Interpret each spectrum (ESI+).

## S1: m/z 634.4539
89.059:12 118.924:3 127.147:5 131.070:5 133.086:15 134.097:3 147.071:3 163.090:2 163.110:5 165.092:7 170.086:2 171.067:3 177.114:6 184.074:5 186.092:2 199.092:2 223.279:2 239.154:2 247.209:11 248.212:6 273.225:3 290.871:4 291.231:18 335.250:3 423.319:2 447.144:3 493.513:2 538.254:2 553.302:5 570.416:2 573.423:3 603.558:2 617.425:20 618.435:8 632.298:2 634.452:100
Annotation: Ion formula C33H64NO10+; adduct and structure open. Estimated probability 1.00. Retention time: 542 s.
Peak assignments: 89.059 C4H9O2+ | 127.147 C9H19+ | 131.070 C6H11O3+ | 133.086 C6H13O3+ | 171.067 C11H9NO+• | 184.074 C12H10NO+ | 186.092 C12H12NO+ | 248.212 C17H28O+• | 291.231 C19H31O2+ | 570.416 C32H58O8+• | 617.425 C33H61O10+ (loss of NH3) | 634.452 C33H64NO10+ (precursor)

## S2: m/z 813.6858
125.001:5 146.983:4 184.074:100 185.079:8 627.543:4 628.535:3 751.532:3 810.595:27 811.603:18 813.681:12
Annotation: C47H94N2O6P+; most likely C47H93N2O6P as [M+H]+. No structure assigned. Likely class: Sphingolipids. Estimated probability 0.94. Retention time: 676 s.
Peak assignments: 125.001 C2H6O4P+ | 184.074 C5H15NO4P+ | 813.681 C47H94N2O6P+ (precursor)

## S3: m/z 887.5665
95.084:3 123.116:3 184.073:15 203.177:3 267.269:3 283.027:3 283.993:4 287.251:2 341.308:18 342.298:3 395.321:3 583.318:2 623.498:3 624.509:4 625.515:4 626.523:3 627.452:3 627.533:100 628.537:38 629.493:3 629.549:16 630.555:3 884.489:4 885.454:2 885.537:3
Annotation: C47H84O13P+; most likely C47H83O13P as [M+H]+. No structure assigned. Likely class: Glycerophospholipids. Estimated probability 0.95. Retention time: 669 s.
Peak assignments: 184.073 C9H12O4+• | 627.533 C41H71O4+ | 629.549 C41H73O4+

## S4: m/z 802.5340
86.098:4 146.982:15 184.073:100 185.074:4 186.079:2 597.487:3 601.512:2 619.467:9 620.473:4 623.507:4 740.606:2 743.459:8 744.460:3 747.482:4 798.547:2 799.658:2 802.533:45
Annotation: Ion formula C44H78NNaO8P+; adduct and structure open. Likely class: Glycerophospholipids. Estimated probability 0.94. Retention time: 648 s.
Peak assignments: 146.982 C2H5NaO4P+ | 623.507 C41H67O4+ | 743.459 C41H69NaO8P+ (loss of C3H9N) | 802.533 C44H78NNaO8P+ (precursor)

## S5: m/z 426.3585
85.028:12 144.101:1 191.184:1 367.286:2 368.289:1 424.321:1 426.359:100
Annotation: acylcarnitine; CAR 18:1; C25H47NO4; [M+H]+. Double-bond position and branching are not determined. Retention time: 533 s.
Peak assignments: 85.028 C4H5O2+ | 144.101 C7H14NO2+ | 367.286 C22H39O4+ (loss of C3H9N) | 426.359 C25H48NO4+ (precursor)

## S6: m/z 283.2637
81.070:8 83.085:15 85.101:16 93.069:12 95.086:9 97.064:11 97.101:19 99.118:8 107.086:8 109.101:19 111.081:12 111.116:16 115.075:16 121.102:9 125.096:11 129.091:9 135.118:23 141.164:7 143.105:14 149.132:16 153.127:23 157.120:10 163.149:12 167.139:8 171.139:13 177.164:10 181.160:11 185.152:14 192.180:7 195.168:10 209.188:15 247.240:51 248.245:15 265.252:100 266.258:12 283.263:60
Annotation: Ion formula C18H35O2+; adduct and structure open. May be an in-source fragment. Estimated probability 1.00. Retention time: 652 s.
Peak assignments: 81.070 C6H9+ | 83.085 C6H11+ | 85.101 C6H13+ | 93.069 C7H9+ | 95.086 C7H11+ | 97.064 C6H9O+ | 97.101 C7H13+ | 99.118 C7H15+ | 107.086 C8H11+ | 109.101 C8H13+ | 111.081 C7H11O+ | 111.116 C8H15+ | 115.075 C6H11O2+ | 121.102 C9H13+ | 125.096 C8H13O+ | 129.091 C7H13O2+ | 135.118 C10H15+ | 141.164 C10H21+ | 149.132 C11H17+ | 153.127 C10H17O+ | 171.139 C10H19O2+ | 181.160 C12H21O+ | 265.252 C18H33O+ (loss of H2O) | 283.263 C18H35O2+ (precursor)

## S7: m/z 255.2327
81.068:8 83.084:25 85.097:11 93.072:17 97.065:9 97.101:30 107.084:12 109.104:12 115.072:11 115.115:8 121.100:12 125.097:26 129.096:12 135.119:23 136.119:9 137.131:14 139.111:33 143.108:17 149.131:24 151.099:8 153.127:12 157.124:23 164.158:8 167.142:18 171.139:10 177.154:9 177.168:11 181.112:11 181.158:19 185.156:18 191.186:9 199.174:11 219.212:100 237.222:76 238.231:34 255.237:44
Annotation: Ion formula C16H31O2+; adduct and structure open. Estimated probability 1.00. Retention time: 600 s.
Peak assignments: 97.065 C6H9O+ | 97.101 C7H13+ | 107.084 C8H11+ | 125.097 C8H13O+ | 139.111 C9H15O+ | 143.108 C8H15O2+ | 153.127 C10H17O+ | 167.142 C11H19O+ (loss of C5H12O) | 181.158 C12H21O+ (loss of C4H10O) | 219.212 C16H27+ (loss of 2 H2O) | 237.222 C16H29O+ (loss of H2O)

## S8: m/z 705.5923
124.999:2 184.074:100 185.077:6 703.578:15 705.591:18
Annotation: C39H82N2O6P+; most likely C39H81N2O6P as [M+H]+. No structure assigned. Likely class: Sphingolipids. Estimated probability 0.97. Retention time: 683 s.
Peak assignments: 184.074 C5H15NO4P+ | 705.591 C39H82N2O6P+ (precursor)

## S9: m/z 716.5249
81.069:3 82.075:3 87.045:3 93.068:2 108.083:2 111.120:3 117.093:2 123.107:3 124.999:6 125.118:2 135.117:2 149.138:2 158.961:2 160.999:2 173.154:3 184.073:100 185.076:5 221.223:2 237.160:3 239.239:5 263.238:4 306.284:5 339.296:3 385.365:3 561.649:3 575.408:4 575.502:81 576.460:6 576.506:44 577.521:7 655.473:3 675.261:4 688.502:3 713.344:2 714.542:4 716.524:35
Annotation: Ion formula C39H75NO8P+; adduct and structure open. Likely class: Glycerophospholipids. Estimated probability 1.00. Retention time: 681 s.
Peak assignments: 124.999 C2H6O4P+ | 184.073 C5H15NO4P+ | 575.408 C31H60O7P+ | 575.502 C37H67O4+ | 576.460 C35H62NO5+ | 577.521 C37H69O4+ | 716.524 C39H75NO8P+ (precursor)

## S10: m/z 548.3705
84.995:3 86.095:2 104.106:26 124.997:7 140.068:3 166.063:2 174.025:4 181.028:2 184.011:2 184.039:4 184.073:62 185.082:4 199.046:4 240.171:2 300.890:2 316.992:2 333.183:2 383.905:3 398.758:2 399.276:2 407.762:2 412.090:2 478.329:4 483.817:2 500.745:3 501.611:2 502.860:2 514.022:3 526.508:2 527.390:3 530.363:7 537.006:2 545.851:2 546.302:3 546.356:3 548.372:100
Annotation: [M+H]+ of LPC 20:2, C28H54NO7P (rule-based lipid annotation). The chain is known only by its carbons and double bonds. Retention time: 523 s.
Peak assignments: 104.106 C5H14NO+ | 184.039 C11H6NO2+ | 184.073 C5H15NO4P+ | 478.329 C24H49NO6P+ (loss of C4H6O) | 530.363 C28H53NO6P+ (loss of H2O) | 548.372 C28H55NO7P+ (precursor)

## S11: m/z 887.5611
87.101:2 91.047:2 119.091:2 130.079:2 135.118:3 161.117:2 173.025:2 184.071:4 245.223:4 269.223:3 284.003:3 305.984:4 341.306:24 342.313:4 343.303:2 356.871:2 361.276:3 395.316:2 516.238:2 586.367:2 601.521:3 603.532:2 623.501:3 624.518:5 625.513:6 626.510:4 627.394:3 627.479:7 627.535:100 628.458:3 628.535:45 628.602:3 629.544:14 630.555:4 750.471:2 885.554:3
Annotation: C47H84O13P+; most likely C47H83O13P as [M+H]+. No structure assigned. Likely class: Glycerophospholipids. Estimated probability 0.94. Retention time: 635 s.
Peak assignments: 341.306 C21H41O3+ | 627.535 C41H71O4+

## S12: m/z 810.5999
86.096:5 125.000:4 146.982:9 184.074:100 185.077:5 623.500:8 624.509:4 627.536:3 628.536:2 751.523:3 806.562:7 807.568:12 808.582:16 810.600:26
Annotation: C46H85NO8P+; most likely C46H84NO8P as [M+H]+. No structure assigned. Likely class: Glycerophospholipids. Estimated probability 0.91. Retention time: 680 s.
Peak assignments: 86.096 C5H12N+ | 184.074 C5H15NO4P+ | 623.500 C34H72O7P+ | 624.509 C37H71NO4P+ | 810.600 C46H85NO8P+ (precursor)

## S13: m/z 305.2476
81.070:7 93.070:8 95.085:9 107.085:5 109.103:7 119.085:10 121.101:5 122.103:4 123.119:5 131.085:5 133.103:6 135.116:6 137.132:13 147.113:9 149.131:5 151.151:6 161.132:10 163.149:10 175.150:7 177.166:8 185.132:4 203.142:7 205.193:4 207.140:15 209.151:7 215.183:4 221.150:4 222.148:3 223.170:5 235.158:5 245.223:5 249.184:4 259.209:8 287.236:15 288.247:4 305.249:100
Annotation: Ion formula C20H33O2+; adduct and structure open. Estimated probability 1.00. Retention time: 611 s.
Peak assignments: 81.070 C6H9+ | 93.070 C7H9+ | 95.085 C7H11+ | 107.085 C8H11+ | 119.085 C9H11+ | 121.101 C9H13+ | 131.085 C10H11+ | 135.116 C10H15+ | 137.132 C10H17+ | 161.132 C12H17+ | 163.149 C12H19+ | 203.142 C14H19O+ | 207.140 C13H19O2+ (loss of C7H14) | 223.170 C14H23O2+ (loss of C6H10) | 249.184 C16H25O2+ (loss of C4H8) | 287.236 C20H31O+ (loss of H2O) | 288.247 C20H32O+• | 305.249 C20H33O2+ (precursor)

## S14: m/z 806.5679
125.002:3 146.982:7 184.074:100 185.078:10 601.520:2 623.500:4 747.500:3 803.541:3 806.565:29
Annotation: C46H81NO8P+; most likely C46H80NO8P as [M+H]+. No structure assigned. Estimated probability 0.91. Retention time: 664 s.
Peak assignments: 184.074 C5H15NO4P+ | 806.565 C46H81NO8P+ (precursor)

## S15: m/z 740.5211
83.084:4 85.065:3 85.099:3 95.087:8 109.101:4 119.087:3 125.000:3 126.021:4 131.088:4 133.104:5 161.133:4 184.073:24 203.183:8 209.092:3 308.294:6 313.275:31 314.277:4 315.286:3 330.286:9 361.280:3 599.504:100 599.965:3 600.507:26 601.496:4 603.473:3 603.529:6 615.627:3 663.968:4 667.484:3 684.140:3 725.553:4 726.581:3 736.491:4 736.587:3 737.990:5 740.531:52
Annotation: Ion formula C41H75NO8P+; adduct and structure open. Likely class: Glycerophospholipids. Estimated probability 1.00. Retention time: 627 s.
Peak assignments: 83.084 C6H11+ | 95.087 C7H11+ | 109.101 C8H13+ | 161.133 C12H17+ | 184.073 C5H15NO4P+ | 308.294 C20H38NO+ | 313.275 C19H37O3+ | 599.504 C39H67O4+ | 740.531 C41H75NO8P+ (precursor)

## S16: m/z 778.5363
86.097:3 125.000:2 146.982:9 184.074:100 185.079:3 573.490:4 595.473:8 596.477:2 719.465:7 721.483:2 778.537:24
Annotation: [M+H]+ of PC 36:6, C44H76NO8P. Estimated probability 0.99. Retention time: 689 s.
Peak assignments: 184.074 C5H15NO4P+ | 573.490 C37H65O4+ | 719.465 C41H68O8P+ (loss of C3H9N) | 778.537 C44H77NO8P+ (precursor)

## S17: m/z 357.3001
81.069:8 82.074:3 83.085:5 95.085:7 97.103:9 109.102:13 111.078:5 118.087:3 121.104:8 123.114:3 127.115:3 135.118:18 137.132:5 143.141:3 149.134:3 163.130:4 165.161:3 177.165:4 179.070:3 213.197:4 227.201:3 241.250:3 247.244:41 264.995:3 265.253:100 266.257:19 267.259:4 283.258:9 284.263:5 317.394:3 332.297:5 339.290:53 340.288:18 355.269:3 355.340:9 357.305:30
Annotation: Level 3: C21H40O4 | [M+H]+ | MG 18:1 or isomer. The chain is known only by its carbons and double bonds. Belongs to monoacylglycerol. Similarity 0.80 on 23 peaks. Retention time: 619 s.
Peak assignments: 81.069 C6H9+ | 83.085 C6H11+ | 95.085 C7H11+ | 109.102 C8H13+ | 135.118 C10H15+ | 137.132 C10H17+ | 177.165 C13H21+ | 227.201 C14H27O2+ | 247.244 C18H31+ | 265.253 C18H33O+ (loss of C3H8O3) | 339.290 C21H39O3+ (loss of H2O)

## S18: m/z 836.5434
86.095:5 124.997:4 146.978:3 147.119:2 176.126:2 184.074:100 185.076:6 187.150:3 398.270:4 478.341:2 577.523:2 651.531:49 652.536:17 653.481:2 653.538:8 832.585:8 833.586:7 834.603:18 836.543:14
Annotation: C46H79NO10P+; most likely C46H78NO10P as [M+H]+. No structure assigned. Likely class: Glycerophospholipids. Estimated probability 0.95. Retention time: 667 s.
Peak assignments: 86.095 C5H12N+ | 184.074 C5H15NO4P+ | 836.543 C46H79NO10P+ (precursor)

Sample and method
Sample origin: Mus musculus
MS platform: maXis
This injection: treatment: poly I:C, Streptococcus; material: fetal liver
Project: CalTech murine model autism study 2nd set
Tags: mouse, autism, fecal, brain, placenta, intestine
